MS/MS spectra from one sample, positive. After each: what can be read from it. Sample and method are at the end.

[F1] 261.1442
(199.108 100) C9H15N2O3+ (loss of C2H6O2), (86.097 34) C5H12N+ (loss of C6H9NO5), (132.102 23) C6H14NO2+ (loss of C5H7NO3), (261.145 17) C11H21N2O5+ precursor, (113.071 14) C5H9N2O+ (loss of C6H12O4), (171.113 13) C8H15N2O2+ (loss of C3H6O3), (84.045 11) C4H6NO+ (loss of C7H15NO4), (128.071 8) C6H10NO2+ (loss of C5H11NO3), (198.112 7) C10H16NO3+ (loss of CH5NO2), (84.081 6) C5H10N+ (loss of C6H11NO5)
Interpretation: Likely formula C11H20N2O5 ([M+H]+, ion C11H21N2O5+). Estimated probability 0.93. Eluted at 2.6 min.
Possible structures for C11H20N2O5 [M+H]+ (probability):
CC1(C)C(=O)N(CCOCCO)C(=O)N1CCO: 0.36
CC1(C)C(=O)N(CCO)C(=O)N1CCOCCO: 0.22
other: 0.42

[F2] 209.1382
(103.076 100) C5H11O2+ (loss of C4H10O3), (89.060 60) C4H9O2+ (loss of C5H12O3), (133.086 20) C6H13O3+ (loss of C3H8O2), (100.113 17), (209.138 6) C9H21O5+ precursor, (147.101 5) C7H15O3+ (loss of C2H6O2), (83.086 5) C6H11+ (loss of C3H10O5), (139.086 4), (82.066 2), (87.027 2)
Interpretation: Composition C9H21O5+; not identified further. Estimated probability 1.00. Eluted at 2.8 min.

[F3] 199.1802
(137.132 100) C10H17+ (loss of CH6N2O), (199.180 93) C11H23N2O+ precursor, (182.154 28) C11H20NO+ (loss of NH3), (81.070 16) C6H9+ (loss of C5H14N2O), (95.086 13) C7H11+ (loss of C4H12N2O), (95.050 13) C6H7O+ (loss of C5H16N2), (181.086 12), (139.075 9), (93.070 9) C7H9+ (loss of C4H14N2O), (135.081 9)
Interpretation: Composition C11H23N2O+; not identified further. Estimated probability 1.00. Eluted at 2.8 min.

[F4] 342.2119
(103.039 100) C4H7O3+, (297.155 72) C12H25O8+ (loss of C2H7N), (89.060 52) C4H9O2+, (87.045 51) C4H7O2+, (131.070 37) C6H11O3+, (133.086 35) C6H13O3+, (99.044 22) C5H7O2+, (175.097 21) C8H15O4+ (loss of C6H17NO4), (177.112 20) C8H17O4+ (loss of C6H15NO4), (251.149 15) C11H23O6+ (loss of C3H9NO2)
Interpretation: Composition C14H32NO8+; not identified further. Estimated probability 0.98. Eluted at 2.9 min.

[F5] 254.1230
(117.055 100) C5H9O3+ (loss of C4H11NO4), (194.115 73), (87.045 24) C4H7O2+ (loss of C5H13NO5), (175.096 16) C8H15O4+ (loss of CH5NO3), (179.091 9) C7H15O5+ (loss of C2H5NO2), (103.039 9) C4H7O3+ (loss of C5H13NO4), (237.097 4) C9H17O7+ (loss of NH3), (89.060 4), (135.065 3)
Interpretation: Likely formula C9H16O7 ([M+NH4]+, ion C9H20NO7+). Estimated probability 0.93. Eluted at 2.9 min.

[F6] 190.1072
(137.060 100) C8H9O2+ (loss of 2 H2O + NH3), (173.081 88) C8H13O4+ (loss of NH3), (155.070 49) C8H11O3+ (loss of H2O + NH3), (144.102 39), (109.065 26) C7H9O+ (loss of CH7NO3), (127.076 22) C7H11O2+ (loss of CH5NO2), (121.966 15), (81.070 14) C6H9+ (loss of C2H7NO4), (111.044 14) C6H7O2+ (loss of C2H9NO2), (149.023 14)
Interpretation: Composition C8H16NO4+; not identified further. Estimated probability 1.00. Eluted at 2.9 min.

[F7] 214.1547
(154.123 100) C9H16NO+ (loss of CH4N2O), (171.149 34) C9H19N2O+ (loss of HNCO), (109.102 14) C8H13+ (loss of C2H7N3O2), (137.096 9) C9H13O+ (loss of CH7N3O), (119.086 4), (197.128 3), (141.001 3), (136.112 3), (91.055 2), (95.086 2)
Interpretation: Likely formula C10H19N3O2 ([M+H]+, ion C10H20N3O2+). Estimated probability 0.89. Eluted at 3.0 min.
Possible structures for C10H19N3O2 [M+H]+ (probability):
6-[(4S,5R)-5-methyl-2-oxoimidazolidin-4-yl]hexanamide, CC1NC(=O)NC1CCCCCC(N)=O: 0.10
other: 0.90

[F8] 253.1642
(89.060 100) C4H9O2+ (loss of C7H16O4), (133.086 36) C6H13O3+ (loss of C5H12O3), (195.123 26) C8H19O5+ (loss of C3H6O), (151.096 7) C6H15O4+ (loss of C5H10O2), (253.165 6) C11H25O6+ precursor, (177.112 6) C8H17O4+ (loss of C3H8O2), (107.071 5) C4H11O3+ (loss of C7H14O3), (103.076 5) C5H11O2+ (loss of C6H14O4), (87.045 3) C4H7O2+ (loss of C7H18O4)
Interpretation: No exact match. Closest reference: Tetraethyleneglycol monobutyl ether, CCCCOCCOCCOCCOCCO ([M+H]+ 251.1853), shifted by +1.9793 (+O -CH2). Likely C11H24O6, observed as [M+H]+. The formula is firmer than the structure. Eluted at 3.0 min.

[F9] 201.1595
(159.149 100) C8H19N2O+ (loss of C2H2O), (100.112 80) C6H14N+ (loss of C4H7NO2), (142.123 62) C8H16NO+ (loss of C2H5NO), (201.160 29) C10H21N2O2+ precursor, (99.044 24), (183.102 13), (165.091 8), (137.096 7), (95.086 6), (155.107 6)
Interpretation: [M+H]+ of C10H20N2O2. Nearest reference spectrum N,n'-diacetyl-1,6-diaminohexane, CC(=O)NCCCCCCNC(C)=O; the fit is partial, so an isomer is as likely. Eluted at 3.0 min.

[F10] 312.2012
(101.060 100) C5H9O2+, (87.045 36) C4H7O2+, (99.044 35) C5H7O2+, (89.060 27) C4H9O2+, (83.050 23) C5H7O+, (103.039 20) C4H7O3+, (145.050 19) C6H9O4+ (loss of C7H21NO3), (133.086 16) C6H13O3+ (loss of C7H17NO4), (195.123 16) C8H19O5+ (loss of C5H11NO2), (117.055 12) C5H9O3+ (loss of C8H21NO4)
Interpretation: Likely formula C13H26O7 ([M+NH4]+, ion C13H30NO7+). Estimated probability 0.96. Eluted at 3.1 min.
Possible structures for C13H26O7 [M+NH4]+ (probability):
CC(=O)COCCOCCOCCOCCOCCO: 0.23
other: 0.77

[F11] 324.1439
(279.086 100) C14H15O6+ (loss of C2H7N), (219.065 22) C12H11O4+ (loss of C4H11NO2), (111.044 17) C6H7O2+, (221.044 11) C11H9O5+ (loss of C5H13NO), (261.076 11) C14H13O5+ (loss of C2H9NO), (191.070 5) C11H11O3+ (loss of C5H11NO3), (157.049 4) C7H9O4+ (loss of C9H13NO2), (324.147 4) C16H22NO6+ precursor, (233.081 2)
Interpretation: Best ion formula, uncertain: C16H22NO6+. Estimated probability 0.83. Eluted at 3.1 min.

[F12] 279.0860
(279.087 100) C14H15O6+ precursor, (219.066 62) C12H11O4+ (loss of C2H4O2), (111.044 49) C6H7O2+ (loss of C8H8O4), (221.045 27) C11H9O5+ (loss of C3H6O), (261.076 21) C14H13O5+ (loss of H2O), (191.070 21) C11H11O3+ (loss of C3H4O3), (147.092 14), (149.023 14) C8H5O3+ (loss of C6H10O3), (80.948 9), (149.060 7) C9H9O2+ (loss of C5H6O4)
Interpretation: Composition C14H15O6+; not identified further. Estimated probability 1.00. Eluted at 3.1 min.

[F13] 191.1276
(115.076 100) C6H11O2+ (loss of C3H8O2), (75.045 93) C3H7O2+ (loss of C6H12O2), (97.065 73) C6H9O+ (loss of C3H10O3), (105.963 13), (145.101 12), (87.045 9) C4H7O2+ (loss of C5H12O2), (149.953 8), (87.081 6) C5H11O+ (loss of C4H8O3), (167.977 6), (154.899 6)
Interpretation: Composition C9H19O4+; not identified further. Estimated probability 1.00. Eluted at 3.1 min.

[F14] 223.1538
(89.060 100) C4H9O2+ (loss of C6H14O3), (103.076 20) C5H11O2+ (loss of C5H12O3), (149.023 15), (147.102 10) C7H15O3+ (loss of C3H8O2), (87.045 7) C4H7O2+ (loss of C6H16O3), (223.154 7) C10H23O5+ precursor, (107.071 5) C4H11O3+ (loss of C6H12O2), (129.091 2), (117.092 2), (165.113 2)
Interpretation: Composition C10H23O5+; not identified further. Estimated probability 1.00. Eluted at 3.2 min.

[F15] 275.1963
(214.144 100) C11H20NO3+ (loss of C2H7NO), (196.133 46) C11H18NO2+ (loss of C2H9NO2), (275.196 42) C13H27N2O4+ precursor, (258.170 21) C13H24NO4+ (loss of NH3), (257.187 4) C13H25N2O3+ (loss of H2O), (88.076 4), (124.112 3) C8H14N+ (loss of C5H13NO4)
Interpretation: [M+H]+ of C13H26N2O4. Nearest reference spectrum Adelmidrol, C(CCCCC(=O)NCCO)CCC(=O)NCCO; the fit is partial, so an isomer is as likely. Eluted at 3.2 min.

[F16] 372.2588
(89.060 100) C4H9O2+, (133.086 93) C6H13O3+, (327.201 76) C14H31O8+ (loss of C2H7N), (177.112 23) C8H17O4+ (loss of C8H21NO4), (372.259 8) C16H38NO8+ precursor, (239.149 6) C10H23O6+ (loss of C6H15NO2), (283.175 6) C12H27O7+ (loss of C4H11NO), (221.138 4), (87.045 3), (195.123 2)
Interpretation: Likely formula C16H34O8 ([M+NH4]+, ion C16H38NO8+). Estimated probability 0.96. Eluted at 3.3 min.
Possible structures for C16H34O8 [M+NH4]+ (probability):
CCOCCOCCOCCOCCOCCOCCOCCO: 0.20
other: 0.80

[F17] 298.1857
(195.123 100) C8H19O5+ (loss of C4H9NO2), (89.060 42) C4H9O2+, (133.086 27) C6H13O3+ (loss of C6H15NO4), (87.045 23) C4H7O2+, (117.055 16) C5H9O3+ (loss of C7H19NO4), (177.112 6) C8H17O4+ (loss of C4H11NO3), (151.096 4) C6H15O4+ (loss of C6H13NO3), (107.071 4), (103.039 3), (131.070 3)
Interpretation: Likely formula C12H24O7 ([M+NH4]+, ion C12H28NO7+). Estimated probability 0.99. Eluted at 3.3 min.
Possible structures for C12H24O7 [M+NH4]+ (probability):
O=CCOCCOCCOCCOCCOCCO: 0.40
COC(=O)CCOCCOCCOCCOCCO: 0.04
CC(C)(OCCOCCOCCOCCO)C(=O)O (in silico): 0.03
other: 0.53

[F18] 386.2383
(103.039 100) C4H7O3+, (89.060 66) C4H9O2+, (133.086 65) C6H13O3+, (341.181 48) C14H29O9+ (loss of C2H7N), (87.045 36) C4H7O2+, (131.071 14) C6H11O3+, (147.065 14) C6H11O4+, (177.112 13) C8H17O4+, (235.117 12), (207.123 10) C9H19O5+ (loss of C7H17NO4)
Interpretation: Likely formula C16H32O9 ([M+NH4]+, ion C16H36NO9+). Estimated probability 0.97. Eluted at 3.4 min.
Possible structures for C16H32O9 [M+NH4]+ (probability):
CCOC(=O)COCCOCCOCCOCCOCCOCCO: 0.14
other: 0.86

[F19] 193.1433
(117.091 100) C6H13O2+ (loss of C3H8O2), (135.080 21), (120.053 14), (193.142 12) C9H21O4+ precursor, (99.081 10) C6H11O+ (loss of C3H10O3), (133.101 9), (107.960 9), (147.081 8), (119.086 8), (119.050 7)
Interpretation: Likely formula C9H20O4 ([M+H]+, ion C9H21O4+). Estimated probability 0.95. Eluted at 3.4 min.

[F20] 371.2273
(89.060 100) C4H9O2+ (piece *CCOCCO), (133.086 56) C6H13O3+ (piece *CCOCCOCCO), (177.112 11) C8H17O4+ (piece *CCOCCOCCOCCO), (87.045 4) C4H7O2+, (371.229 2) C16H35O9+ precursor, (283.175 2)
Interpretation: C16H34O9, seen as [M+H]+; assigned to Octaethylene glycol, OCCOCCOCCOCCOCCOCCOCCOCCO. Likely class: Organooxygen compounds. Estimated probability 0.92. Eluted at 3.5 min.
Possible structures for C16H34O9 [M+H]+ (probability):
Octaethylene glycol, OCCOCCOCCOCCOCCOCCOCCOCCO: 0.92
other: 0.08

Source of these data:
MS platform: Q Exactive
Method: C18 reverse phase, Q Exactive
Run type: blank
Study: DOM samples from Aruba 2019
